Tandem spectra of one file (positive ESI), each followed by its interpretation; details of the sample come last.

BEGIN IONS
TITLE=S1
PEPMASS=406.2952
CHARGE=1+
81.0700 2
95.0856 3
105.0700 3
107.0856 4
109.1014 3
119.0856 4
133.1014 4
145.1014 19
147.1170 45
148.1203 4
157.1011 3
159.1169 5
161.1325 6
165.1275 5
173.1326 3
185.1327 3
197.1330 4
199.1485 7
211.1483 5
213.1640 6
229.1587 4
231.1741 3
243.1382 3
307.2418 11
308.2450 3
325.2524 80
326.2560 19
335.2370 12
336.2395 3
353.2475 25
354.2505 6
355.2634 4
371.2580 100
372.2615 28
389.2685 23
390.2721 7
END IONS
Ion formula C24H40NO4+; adduct and structure open. Class: Steroids and steroid derivatives. Confidence 1.00. Elutes at 4.8 min.
Peaks:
- 389.2685 C24H37O4+
- 371.2580 C24H35O3+
- 353.2475 C24H33O2+
- 335.2370 C24H31O+
- 325.2524 C23H33O+
- 307.2418 C23H31+
- 213.1640 C16H21+
- 211.1483 C16H19+
- 199.1485 C15H19+
- 197.1330 C15H17+
- 165.1275 C11H17O+
- 161.1325 C12H17+
- 159.1169 C12H15+
- 147.1170 C11H15+
- 145.1014 C11H13+
- 133.1014 C10H13+
- 119.0856 C9H11+

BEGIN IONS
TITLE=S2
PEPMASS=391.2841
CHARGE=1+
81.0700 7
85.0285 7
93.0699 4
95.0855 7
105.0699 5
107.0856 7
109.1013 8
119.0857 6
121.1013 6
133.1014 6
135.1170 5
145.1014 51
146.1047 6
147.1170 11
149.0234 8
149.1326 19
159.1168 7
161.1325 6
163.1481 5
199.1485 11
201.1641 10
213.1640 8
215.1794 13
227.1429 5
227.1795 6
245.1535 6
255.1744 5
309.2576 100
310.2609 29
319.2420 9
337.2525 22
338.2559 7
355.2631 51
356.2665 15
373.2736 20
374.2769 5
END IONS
Putatively 12-Ketolithocholic acid (C24H38O4, [M+H]+): C1C(=O)C2(C)C(C(C)CCC(=O)O)CCC2C2CCC3CC(O)CCC3(C)C12. Elutes at 4.7 min.
Peaks:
- 373.2736 C24H37O3+
- 355.2631 C24H35O2+
- 337.2525 C24H33O+
- 319.2420 C24H31+
- 309.2576 C23H33+
- 245.1535 C16H21O2+
- 227.1795 C17H23+
- 215.1794 C16H23+
- 213.1640 C16H21+
- 201.1641 C15H21+
- 199.1485 C15H19+
- 163.1481 C12H19+
- 161.1325 C12H17+
- 159.1168 C12H15+
- 149.1326 C11H17+
- 147.1170 C11H15+
- 145.1014 C11H13+
- 135.1170 C10H15+
- 133.1014 C10H13+
- 121.1013 C9H13+
- 119.0857 C9H11+
- 109.1013 C8H13+
- 107.0856 C8H11+
- 105.0699 C8H9+
- 95.0855 C7H11+
- 93.0699 C7H9+
- 81.0700 C6H9+

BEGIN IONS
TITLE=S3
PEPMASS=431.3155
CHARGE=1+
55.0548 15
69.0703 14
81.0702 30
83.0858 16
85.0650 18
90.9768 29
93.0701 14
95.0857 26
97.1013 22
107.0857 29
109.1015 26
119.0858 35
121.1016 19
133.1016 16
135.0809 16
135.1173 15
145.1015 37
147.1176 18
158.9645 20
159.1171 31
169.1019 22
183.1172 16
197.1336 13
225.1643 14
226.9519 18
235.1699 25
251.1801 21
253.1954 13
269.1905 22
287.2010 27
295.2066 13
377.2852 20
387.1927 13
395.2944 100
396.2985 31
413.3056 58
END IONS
Ion formula C27H43O4+; adduct and structure open. Confidence 0.99. Elutes at 4.7 min.
Peaks:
- 413.3056 C27H41O3+
- 395.2944 C27H39O2+
- 377.2852 C27H37O+
- 287.2010 C19H27O2+
- 269.1905 C19H25O+
- 253.1954 C19H25+
- 235.1699 C15H23O2+
- 225.1643 C17H21+
- 197.1336 C15H17+
- 183.1172 C14H15+
- 169.1019 C13H13+
- 159.1171 C12H15+
- 147.1176 C11H15+
- 145.1015 C11H13+
- 135.1173 C10H15+
- 135.0809 C9H11O+
- 133.1016 C10H13+
- 121.1016 C9H13+
- 119.0858 C9H11+
- 109.1015 C8H13+
- 107.0857 C8H11+
- 97.1013 C7H13+
- 95.0857 C7H11+
- 93.0701 C7H9+
- 85.0650 C5H9O+
- 83.0858 C6H11+
- 81.0702 C6H9+
- 69.0703 C5H9+
- 55.0548 C4H7+

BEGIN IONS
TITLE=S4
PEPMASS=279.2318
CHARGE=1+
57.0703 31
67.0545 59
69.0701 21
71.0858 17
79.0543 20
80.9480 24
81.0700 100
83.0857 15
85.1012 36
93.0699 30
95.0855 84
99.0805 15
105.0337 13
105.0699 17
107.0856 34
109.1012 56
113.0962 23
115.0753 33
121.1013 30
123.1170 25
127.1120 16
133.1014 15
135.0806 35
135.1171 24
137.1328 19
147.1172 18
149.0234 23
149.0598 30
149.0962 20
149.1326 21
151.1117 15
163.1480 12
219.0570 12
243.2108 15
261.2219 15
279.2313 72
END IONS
Ion formula C18H31O2+; adduct and structure open. Confidence 1.00. Elutes at 4.8 min.
Peaks:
- 279.2313 C18H31O2+ precursor
- 261.2219 C18H29O+
- 243.2108 C18H27+
- 163.1480 C12H19+
- 151.1117 C10H15O+
- 149.1326 C11H17+
- 149.0962 C10H13O+
- 147.1172 C11H15+
- 137.1328 C10H17+
- 135.1171 C10H15+
- 135.0806 C9H11O+
- 133.1014 C10H13+
- 127.1120 C8H15O+
- 123.1170 C9H15+
- 121.1013 C9H13+
- 115.0753 C6H11O2+
- 113.0962 C7H13O+
- 109.1012 C8H13+
- 107.0856 C8H11+
- 105.0699 C8H9+
- 105.0337 C7H5O+
- 99.0805 C6H11O+
- 95.0855 C7H11+
- 93.0699 C7H9+
- 85.1012 C6H13+
- 83.0857 C6H11+
- 81.0700 C6H9+
- 79.0543 C6H7+
- 71.0858 C5H11+
- 69.0701 C5H9+
- 67.0545 C5H7+
- 57.0703 C4H9+

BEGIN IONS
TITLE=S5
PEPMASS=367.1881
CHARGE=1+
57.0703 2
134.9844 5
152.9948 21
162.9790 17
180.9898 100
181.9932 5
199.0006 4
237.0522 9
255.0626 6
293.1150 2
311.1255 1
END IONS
Ion C16H32O7P+, likely [M+H]+ of C16H31O7P; structure open. Confidence 0.94. Elutes at 4.8 min.
Ranked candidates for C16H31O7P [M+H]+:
- CCCCOC(=O)CC(C(=O)O)P(=O)(OCCCC)OCCCC (in silico), p=7%
- CCCCOC(=O)CC(C(=O)OCCCC)P(=O)(OCC)OCC (in silico), p=5%
- none of these, p=88%
Peaks:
- 255.0626 C8H16O7P+
- 237.0522 C8H14O6P+
- 180.9898 C4H6O6P+
- 162.9790 C4H4O5P+
- 152.9948 C3H6O5P+
- 134.9844 C3H4O4P+

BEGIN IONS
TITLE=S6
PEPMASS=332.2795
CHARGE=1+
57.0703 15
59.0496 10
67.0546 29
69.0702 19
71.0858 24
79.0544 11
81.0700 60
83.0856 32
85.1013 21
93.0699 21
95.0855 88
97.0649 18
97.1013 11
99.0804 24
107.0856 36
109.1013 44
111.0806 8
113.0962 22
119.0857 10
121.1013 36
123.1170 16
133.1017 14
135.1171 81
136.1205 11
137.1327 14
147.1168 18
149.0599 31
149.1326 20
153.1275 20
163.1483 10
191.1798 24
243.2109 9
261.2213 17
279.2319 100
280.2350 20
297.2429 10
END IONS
Ion C18H38NO4+, likely [M+NH4]+ of C18H34O4; structure open. Confidence 0.97. Elutes at 4.8 min.
Peaks:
- 297.2429 C18H33O3+
- 279.2319 C18H31O2+
- 261.2213 C18H29O+
- 243.2109 C18H27+
- 163.1483 C12H19+
- 153.1275 C10H17O+
- 149.1326 C11H17+
- 147.1168 C11H15+
- 137.1327 C10H17+
- 135.1171 C10H15+
- 133.1017 C10H13+
- 123.1170 C9H15+
- 121.1013 C9H13+
- 119.0857 C9H11+
- 113.0962 C7H13O+
- 111.0806 C7H11O+
- 109.1013 C8H13+
- 107.0856 C8H11+
- 99.0804 C6H11O+
- 97.1013 C7H13+
- 97.0649 C6H9O+
- 95.0855 C7H11+
- 93.0699 C7H9+
- 85.1013 C6H13+
- 83.0856 C6H11+
- 81.0700 C6H9+
- 79.0544 C6H7+
- 71.0858 C5H11+
- 69.0702 C5H9+
- 67.0546 C5H7+
- 59.0496 C3H7O+
- 57.0703 C4H9+

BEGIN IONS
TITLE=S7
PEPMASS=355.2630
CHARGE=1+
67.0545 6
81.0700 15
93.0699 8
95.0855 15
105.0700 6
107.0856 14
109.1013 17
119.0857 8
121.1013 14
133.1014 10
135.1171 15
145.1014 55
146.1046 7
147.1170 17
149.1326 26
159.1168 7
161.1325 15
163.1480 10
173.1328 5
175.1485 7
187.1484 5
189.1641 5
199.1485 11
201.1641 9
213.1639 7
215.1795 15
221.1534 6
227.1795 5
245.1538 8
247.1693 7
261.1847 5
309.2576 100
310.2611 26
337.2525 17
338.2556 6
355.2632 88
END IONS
Ion formula C24H35O2+; adduct and structure open. Class: Steroids and steroid derivatives. Possibly formed in the source. Confidence 1.00. Elutes at 4.7 min.
Peaks:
- 355.2632 C24H35O2+ precursor
- 337.2525 C24H33O+
- 309.2576 C23H33+
- 261.1847 C17H25O2+
- 247.1693 C16H23O2+
- 245.1538 C16H21O2+
- 227.1795 C17H23+
- 221.1534 C14H21O2+
- 215.1795 C16H23+
- 213.1639 C16H21+
- 201.1641 C15H21+
- 199.1485 C15H19+
- 189.1641 C14H21+
- 187.1484 C14H19+
- 175.1485 C13H19+
- 173.1328 C13H17+
- 163.1480 C12H19+
- 161.1325 C12H17+
- 159.1168 C12H15+
- 149.1326 C11H17+
- 147.1170 C11H15+
- 145.1014 C11H13+
- 135.1171 C10H15+
- 133.1014 C10H13+
- 121.1013 C9H13+
- 119.0857 C9H11+
- 109.1013 C8H13+
- 107.0856 C8H11+
- 105.0700 C8H9+
- 95.0855 C7H11+
- 93.0699 C7H9+
- 81.0700 C6H9+
- 67.0545 C5H7+

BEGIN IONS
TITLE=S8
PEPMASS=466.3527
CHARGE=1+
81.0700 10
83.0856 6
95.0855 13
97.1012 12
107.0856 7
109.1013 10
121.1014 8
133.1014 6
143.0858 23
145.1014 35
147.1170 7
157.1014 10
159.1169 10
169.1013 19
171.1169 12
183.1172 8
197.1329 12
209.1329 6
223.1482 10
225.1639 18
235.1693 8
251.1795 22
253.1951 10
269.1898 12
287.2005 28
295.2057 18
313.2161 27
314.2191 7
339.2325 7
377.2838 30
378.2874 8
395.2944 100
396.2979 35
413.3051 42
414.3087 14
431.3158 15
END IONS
Ion C27H48NO5+, likely [M+NH4]+ of C27H44O5; structure open. Confidence 0.98. Elutes at 4.8 min.
Ranked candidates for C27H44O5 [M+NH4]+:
- 3alpha,12alpha-Dihydroxy-7-oxo-5beta-cholestan-26-oic acid, CC(CCCC(C)C1CCC2C3C(=O)CC4CC(O)CCC4(C)C3CC(O)C12C)C(=O)O, p=15%
- CC1(C)CCC(C(C)(O)C2CCC3(O)C4=CCC5CC(O)C(O)CC5(C)C4CCC23C)O1, p=4%
- none of these, p=81%
Peaks:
- 431.3158 C27H43O4+
- 413.3051 C27H41O3+
- 395.2944 C27H39O2+
- 377.2838 C27H37O+
- 253.1951 C19H25+
- 251.1795 C19H23+
- 235.1693 C15H23O2+
- 225.1639 C17H21+
- 223.1482 C17H19+
- 209.1329 C16H17+
- 197.1329 C15H17+
- 183.1172 C14H15+
- 171.1169 C13H15+
- 169.1013 C13H13+
- 159.1169 C12H15+
- 157.1014 C12H13+
- 147.1170 C11H15+
- 145.1014 C11H13+
- 143.0858 C11H11+
- 133.1014 C10H13+
- 121.1014 C9H13+
- 109.1013 C8H13+
- 107.0856 C8H11+
- 97.1012 C7H13+
- 95.0855 C7H11+
- 83.0856 C6H11+
- 81.0700 C6H9+
